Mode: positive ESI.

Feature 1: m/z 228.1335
[69.0695,20] C5H9+
[70.0647,17] C4H8N+
[84.0440,27] C4H6NO+
[85.0392,26] C3H5N2O+
[86.0959,26] C5H12N+
[113.0341,17] C4H5N2O2+
[113.1068,20] C6H13N2+
[114.0653,29] C4H8N3O+
[133.0312,50]
[139.0383,53] C7H7O3+ (loss of C3H11N3)
[141.1015,60] C7H13N2O+ (loss of C3H5NO2)
[154.0489,31] C7H8NO3+ (loss of C3H10N2)
[169.0960,23] C8H13N2O2+ (loss of C2H5NO)
[182.0439,21]
[182.1281,69] C9H16N3O+ (loss of CH2O2)
[210.0750,18]
[211.1066,82] C10H15N2O3+ (loss of NH3)
[228.1342,100] C10H18N3O3+ precursor
Assignment: Tentative composition C10H18N3O3+. Estimated probability 0.87. RT 3.0 min.

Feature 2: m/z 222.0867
[58.0651,16] C3H8N+
[59.0731,2]
[91.0539,11] C7H7+
[106.0646,5] C7H8N+
[107.0487,5] C7H7O+
[118.0408,3]
[119.0487,13] C8H7O+
[119.0723,5]
[120.0441,4]
[134.0594,100] C8H8NO+ (loss of C2H4N2O2)
[135.0431,11] C8H7O2+ (loss of C2H5N3O)
[148.0394,2]
[158.0957,7]
[163.0384,5] C9H7O3+ (loss of CH5N3)
[176.1057,24]
[178.1217,10]
[204.0762,22] C10H10N3O2+ (loss of H2O)
[222.0861,58] C10H12N3O3+ precursor
Assignment: C10H12N3O3+; most likely C10H11N3O3 as [M+H]+. No structure assigned. Estimated probability 0.86. RT 2.7 min.

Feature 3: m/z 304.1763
[69.0697,7] C5H9+
[70.0285,7] C3H4NO+
[70.0649,14] C4H8N+
[84.0804,16] C5H10N+
[85.0280,10] C4H5O2+
[86.0959,24] C5H12N+
[91.0538,12] C7H7+
[98.0597,30] C5H8NO+
[120.0801,15] C8H10N+
[130.0648,7] C9H8N+
[132.1016,8] C6H14NO2+
[149.1071,7] C9H13N2+
[172.1117,8] C12H14N+
[200.1053,13]
[217.1327,32] C13H17N2O+ (loss of C2H5N3O)
[245.1271,61] C14H17N2O2+ (loss of CH5N3)
[287.1506,7]
[304.1750,100] C15H22N5O2+ precursor
Assignment: C15H22N5O2+; most likely C15H21N5O2 as [M+H]+. No structure assigned. Estimated probability 0.75. RT 2.9 min.
Structure candidates for C15H21N5O2 [M+H]+, most likely first: N=C(N)NCCCC1NC(=O)C(Cc2ccccc2)NC1=O: 0.48; something else: 0.52

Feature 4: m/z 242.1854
[69.0696,7] C5H9+
[84.0804,48] C5H10N+
[85.0391,16] C3H5N2O+
[86.0960,29] C5H12N+
[96.0803,4] C6H10N+
[112.0749,13] C6H10NO+
[113.0338,5] C4H5N2O2+
[113.1067,28] C6H13N2+
[129.1016,7] C6H13N2O+
[141.1016,35] C7H13N2O+
[152.1427,13] C10H18N+ (loss of C2H6N2O2)
[169.0962,7] C8H13N2O2+ (loss of C4H11N)
[178.0860,4]
[196.0955,5]
[197.1638,26] C11H21N2O+ (loss of CH3NO)
[224.0907,11]
[225.1586,96] C12H21N2O2+ (loss of NH3)
[242.1850,100] C12H24N3O2+ precursor
Assignment: C12H24N3O2+; most likely C12H23N3O2 as [M+H]+. No structure assigned. Estimated probability 0.72. RT 2.4 min.
Structure candidates for C12H23N3O2 [M+H]+, most likely first: 3-(4-aminobutyl)-6-(2-methylpropyl)piperazine-2,5-dione, CC(C)CC1NC(=O)C(CCCCN)NC1=O: 0.40; 3-(4-aminobutyl)-6-[(2S)-butan-2-yl]piperazine-2,5-dione, CCC(C)C1NC(=O)C(CCCCN)NC1=O (in silico): 0.10; something else: 0.50

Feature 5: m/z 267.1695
[55.0542,2]
[70.0648,3]
[72.0804,74] C4H10N+
[74.0596,5] C3H8NO+
[84.0803,3]
[95.0595,2]
[96.0440,3]
[112.0867,5]
[120.0803,2]
[137.0591,100] C8H9O2+
[179.0694,14] C10H11O3+ (loss of C4H12N2)
[250.1424,52] C14H20NO3+ (loss of NH3)
[250.1687,2]
[267.1686,66] C14H23N2O3+ precursor
Assignment: The ion is C14H23N2O3+. Estimated probability 1.00. RT 3.0 min.

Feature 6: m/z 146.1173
[57.0335,2]
[69.0697,4]
[72.0803,2]
[86.0960,100] C5H12N+ (loss of C2H4O2)
[100.0752,3]
[118.0646,6]
[146.1169,3] C7H16NO2+ precursor
Assignment: The ion is C7H16NO2+. Likely class: Carboxylic acids and derivatives. Estimated probability 1.00. RT 2.9 min.

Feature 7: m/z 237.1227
[55.0542,7] C4H7+
[56.0496,7] C3H6N+
[58.0650,7] C3H8N+
[67.0541,12] C5H7+
[84.0804,38] C5H10N+
[86.0960,100] C5H12N+
[87.0993,60]
[88.1024,8]
[94.0649,19] C6H8N+
[108.0437,7] C6H6NO+
[120.0804,12] C8H10N+
[121.1015,6] C9H13+
[133.0881,7]
[148.1114,93] C10H14N+ (loss of C2H3NO3)
[158.0956,20] C11H12N+ (loss of CH5NO3)
[175.1223,66] C11H15N2+ (loss of CH2O3)
[176.1064,8] C11H14NO+ (loss of CH3NO2)
[237.1236,25] C12H17N2O3+ precursor
Assignment: The ion is C12H17N2O3+. Estimated probability 0.99. RT 2.4 min.

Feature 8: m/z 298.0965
[61.0105,6] C2H5S+
[70.0648,10]
[72.0805,2]
[75.0259,3] C3H7S+
[84.0804,14]
[85.0835,2]
[95.0598,4]
[97.0279,2] C5H5O2+
[98.0595,4]
[110.0709,5]
[116.0702,6]
[126.0542,9]
[130.0859,2]
[136.0612,100] C5H6N5+
[137.0591,2]
[156.0762,3]
[280.1281,3]
[298.0947,5] C11H16N5O3S+ precursor
Assignment: Formula C11H15N5O3S, ion [M+H]+. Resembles 5'-methylthioadenosine (C1(CSC)OC(n2cnc3c(N)ncnc32)C(O)C1O) but not peak for peak; possibly an isomer. RT 2.9 min.

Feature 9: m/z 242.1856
[70.0648,13] C4H8N+
[84.0804,45] C5H10N+
[85.0391,11] C3H5N2O+
[86.0959,29] C5H12N+
[110.0596,7] C6H8NO+
[111.0437,7] C6H7O2+
[112.0751,22] C6H10NO+
[113.0339,11] C4H5N2O2+
[113.1070,29] C6H13N2+
[129.1015,10] C6H13N2O+
[133.0311,15]
[141.1013,34] C7H13N2O+
[152.1425,11] C10H18N+ (loss of C2H6N2O2)
[169.0957,10] C8H13N2O2+ (loss of C4H11N)
[197.1639,19] C11H21N2O+ (loss of CH3NO)
[224.0906,12]
[225.1585,100] C12H21N2O2+ (loss of NH3)
[242.1850,97] C12H24N3O2+ precursor
Assignment: C12H24N3O2+; most likely C12H23N3O2 as [M+H]+. No structure assigned. Estimated probability 0.72. RT 2.9 min.
Structure candidates for C12H23N3O2 [M+H]+, most likely first: 3-(4-aminobutyl)-6-(2-methylpropyl)piperazine-2,5-dione, CC(C)CC1NC(=O)C(CCCCN)NC1=O: 0.40; 3-(4-aminobutyl)-6-[(2S)-butan-2-yl]piperazine-2,5-dione, CCC(C)C1NC(=O)C(CCCCN)NC1=O (in silico): 0.10; something else: 0.50

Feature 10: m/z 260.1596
[54.9565,3]
[69.0696,6] C5H9+
[70.0648,6] C4H8N+
[84.0803,7] C5H10N+
[86.0960,100] C5H12N+
[87.8715,3]
[96.0441,5] C5H6NO+
[101.0705,67] C4H9N2O+
[112.0052,4]
[129.0652,30] C5H9N2O2+
[132.1015,57] C6H14NO2+
[141.0657,4]
[147.0438,8]
[157.1328,6] C8H17N2O+
[203.1390,4] C9H19N2O3+ (loss of C2H3NO)
[214.1060,5] C10H16NO4+ (loss of CH6N2)
Assignment: C11H22N3O4+; most likely C11H21N3O4 as [M+H]+. No structure assigned. Likely class: Carboxylic acids and derivatives. Estimated probability 0.97. RT 2.5 min.

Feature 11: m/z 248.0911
[70.0648,10] C4H8N+
[72.0805,11]
[84.0802,7] C5H10N+
[86.0959,19]
[91.0536,7] C7H7+
[95.0487,13] C6H7O+
[98.9837,20]
[107.0485,6] C7H7O+
[119.0487,18] C8H7O+
[123.0434,38] C7H7O2+
[146.0593,12] C9H8NO+
[147.0434,13] C9H7O2+
[165.0544,14] C9H9O3+ (loss of C4H5NO)
[173.0194,5]
[184.0748,5] C12H10NO+ (loss of CH2O2 + H2O)
[200.0695,10] C12H10NO2+ (loss of CH4O2)
[201.1225,7]
[202.0851,100] C12H12NO2+ (loss of CH2O2)
Assignment: C13H14NO4+; most likely C13H13NO4 as [M+H]+. No structure assigned. Estimated probability 0.92. RT 2.8 min.
Structure candidates for C13H13NO4 [M+H]+, most likely first: 2-(but-2-ynoylamino)-3-(4-hydroxyphenyl)propanoic acid, CC#CC(=O)NC(Cc1ccc(O)cc1)C(=O)O: 0.30; something else: 0.70

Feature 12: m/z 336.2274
[58.0651,4]
[70.0649,13] C4H8N+
[72.0440,3]
[72.0805,11] C4H10N+
[84.0804,25] C5H10N+
[86.0961,10] C5H12N+
[100.0752,20] C5H10NO+
[107.0486,74] C7H7O+
[112.0865,4]
[114.0908,9] C6H12NO+
[121.0640,5] C8H9O+
[123.0784,17] C6H9N3+•
[146.0831,4]
[149.0590,10] C9H9O2+
[171.1487,3]
[206.1165,99] C12H16NO2+
[318.1106,4]
[336.2265,100] C18H30N3O3+ precursor
Assignment: C18H30N3O3+; most likely C18H29N3O3 as [M+H]+. No structure assigned. Likely class: Phenols. Estimated probability 0.96. RT 3.1 min.
Structure candidates for C18H29N3O3 [M+H]+, most likely first: CC(=O)NCCCCNCCCNC(=O)CCc1ccc(O)cc1 (in silico): 0.20; CC(=O)NCCCNCCCCNC(=O)CCc1ccc(O)cc1 (in silico): 0.03; something else: 0.77

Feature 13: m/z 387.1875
[70.0285,2]
[70.0648,100] C4H8N+
[72.0805,9] C4H10N+
[84.0804,16] C5H10N+
[86.0960,6] C5H12N+
[116.0703,8] C5H10NO2+
[127.0860,3]
[153.0535,3]
[169.1328,2]
[173.0913,4] C7H13N2O3+
[215.1379,36] C10H19N2O3+
[224.1012,6] C10H14N3O3+
[252.0967,6] C11H14N3O4+
[254.1479,3]
[270.1067,3]
[323.1696,5] C15H23N4O4+ (loss of CH2O2 + H2O)
[369.1729,4]
[387.1820,6] C16H27N4O7+ precursor
Assignment: C16H27N4O7+; most likely C16H26N4O7 as [M+H]+. No structure assigned. Estimated probability 0.99. RT 2.9 min.
Structure candidates for C16H26N4O7 [M+H]+, most likely first: CC(C)C(NC(=O)C1CCCN1C(=O)CNC(=O)C(N)CC(=O)O)C(=O)O (in silico): 0.19; something else: 0.81

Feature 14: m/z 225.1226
[55.0543,6] C4H7+
[58.0648,2]
[70.0647,2]
[82.0646,4]
[84.0800,4]
[91.0535,3]
[93.0690,4] C7H9+
[94.0723,4]
[134.0952,4] C9H12N+ (loss of C2H5NO3)
[161.1065,99] C10H13N2+ (loss of CH2O2 + H2O)
[165.0533,2]
[166.0564,4]
[179.1164,4] C10H15N2O+ (loss of CH2O2)
[207.1119,100] C11H15N2O2+ (loss of H2O)
[225.1217,39] C11H17N2O3+ precursor
Assignment: C11H17N2O3+; most likely C11H16N2O3 as [M+H]+. No structure assigned. Estimated probability 0.90. RT 3.0 min.

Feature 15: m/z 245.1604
[70.0647,4]
[84.0804,3]
[86.0594,3]
[86.0708,5] C3H8N3+
[86.0960,11] C5H12N+
[114.0657,100] C4H8N3O+
[128.1064,3]
[132.1011,5] C6H14NO2+
[197.0912,11]
[203.1376,2]
[227.1380,3]
[245.1598,30] C10H21N4O3+ precursor
Assignment: C10H21N4O3+; most likely C10H20N4O3 as [M+H]+. No structure assigned. Estimated probability 0.97. RT 3.1 min.
Structure candidates for C10H20N4O3 [M+H]+, most likely first: CCC(C)C(NC(=O)CN(C)C(=N)N)C(=O)O: 0.11; CC(C)CC(NC(=O)CN(C)C(=N)N)C(=O)O: 0.10; something else: 0.79

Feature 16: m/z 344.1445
[70.0284,74] C3H4NO+
[70.0648,16] C4H8N+
[84.0803,12] C5H10N+
[86.0960,100] C5H12N+
[88.0388,6] C3H6NO2+
[96.0439,7] C5H6NO+
[113.0702,4] C5H9N2O+
[116.0701,5] C5H10NO2+
[132.1013,21] C6H14NO2+
[139.0494,10] C6H7N2O2+
[157.0601,9] C6H9N2O3+
[166.0970,6] C8H12N3O+
[185.0548,20] C7H9N2O4+
[212.1022,5] C9H14N3O3+
[213.0498,15] C8H9N2O5+
[298.1383,45] C13H20N3O5+ (loss of CH2O2)
[326.1320,7]
[344.1459,4] C14H22N3O7+ precursor
Assignment: The ion is C14H22N3O7+. This ion alone may not settle the call. Estimated probability 0.92. RT 3.1 min.

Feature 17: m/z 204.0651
[60.0443,6]
[69.0697,9]
[84.0441,5] C4H6NO+
[86.0961,7]
[100.0388,10] C4H6NO2+
[103.0536,3]
[123.0796,7]
[126.0542,5]
[130.0647,12] C9H8N+ (loss of C2H2O3)
[138.0544,5] C7H8NO2+ (loss of C4H2O)
[158.0591,18] C10H8NO+ (loss of CH2O2)
[158.1170,4]
[168.1012,9]
[176.0374,3]
[176.0698,100] C10H10NO2+ (loss of CO)
[186.1124,12]
[187.0956,4]
[204.0643,56] C11H10NO3+ precursor
Assignment: C11H10NO3+; most likely C11H9NO3 as [M+H]+. No structure assigned. Estimated probability 0.98. RT 2.7 min.

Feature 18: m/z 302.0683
[55.0178,6] C3H3O+
[70.0648,10]
[84.0803,14]
[86.0596,5]
[86.0959,5]
[97.0103,7] C5H5S+
[111.0260,9] C6H7S+
[139.0206,60] C7H7OS+
[167.0154,85] C8H7O2S+
[179.0159,6] C9H7O2S+
[185.0259,40] C8H9O3S+
[195.0100,7] C9H7O3S+
[213.0205,100] C9H9O4S+ (loss of C3H7NO2)
[243.1688,15]
[257.1633,5]
[284.0551,4]
[285.0414,38] C12H13O6S+ (loss of NH3)
[302.0670,11] C12H16NO6S+ precursor
Assignment: Precursor ion composition C12H16NO6S+; no structure assigned. RT 2.7 min.

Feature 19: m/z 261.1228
[56.0495,8] C3H6N+
[70.0648,8] C4H8N+
[72.0806,11] C4H10N+
[74.0597,8] C3H8NO+
[84.0439,55] C4H6NO+
[84.0803,12] C5H10N+
[86.0960,65] C5H12N+
[102.0543,10] C4H8NO2+
[118.0646,36] C8H8N+
[132.0803,29] C9H10N+
[132.1012,24]
[144.0802,21] C10H10N+
[146.0593,74] C9H8NO+
[170.0585,10] C11H8NO+ (loss of C3H9NO2)
[188.0696,100] C11H10NO2+ (loss of C3H7NO)
[197.1275,19]
[243.1325,16]
[261.1213,20] C14H17N2O3+ precursor
Assignment: The ion is C14H17N2O3+. Estimated probability 0.99. RT 3.2 min.

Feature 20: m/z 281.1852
[69.0696,13] C5H9+
[70.0284,5] C3H4NO+
[70.0648,6] C4H8N+
[84.0803,11] C5H10N+
[86.0960,100] C5H12N+
[88.0389,5] C3H6NO2+
[96.0438,5] C5H6NO+
[98.9837,5]
[103.1225,7] C5H15N2+
[120.0803,31] C8H10N+
[136.0863,4]
[137.0591,65] C8H9O2+
[155.0096,5]
[166.0857,10] C9H12NO2+
[179.0699,5] C10H11O3+
[235.1064,10]
[264.1577,9] C15H22NO3+ (loss of NH3)
[281.1846,76] C15H25N2O3+ precursor
Assignment: The ion is C15H25N2O3+. Estimated probability 0.99. RT 3.2 min.

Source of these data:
Organism or sample type: Mus musculus
Mass spectrometer: Q Exactive
Material: feces
Strain: C57BL/6J
Method: Q Exactive
Dataset: Hyperglycemic Gut Antibiotic Resilience
Tags: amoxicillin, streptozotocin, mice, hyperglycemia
